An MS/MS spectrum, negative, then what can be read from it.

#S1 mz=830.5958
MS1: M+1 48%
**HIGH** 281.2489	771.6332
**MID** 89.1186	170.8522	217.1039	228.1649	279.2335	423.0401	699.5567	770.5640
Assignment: phosphatidylcholine; PC 18:1_18:1; C44H84NO8P; [M+HCOO]-. Chain lengths come from the fragments; sn-positions and double-bond positions are open. RT 13.4 min. Collision energy 24.
Annotated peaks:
  217.1039 C17H13-
  279.2335 C18H31O2-
  281.2489 C18H33O2-

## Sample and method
Organism or sample type: Homo sapiens
Instrument: Thermo Q Exactive Orbitrap
Preparation in this study: Cells extracted with cold methanol (2e6 cells/mL), 30 min at -20C, clarified by centrifugation. Reversed-phase UPLC HSS T3, Q Exactive Orbitrap, top10 DDA, positive and negative modes; LipidSearch.
Genotype: IFITM3 overexpression
Strain: K562
Material: cultured cells
Sample: chromatography: Reversed phase; ACQUITY UPLC HSS T3 (150 x 2.1mm,1.8um); group: K562 Oe-IFITM3
Data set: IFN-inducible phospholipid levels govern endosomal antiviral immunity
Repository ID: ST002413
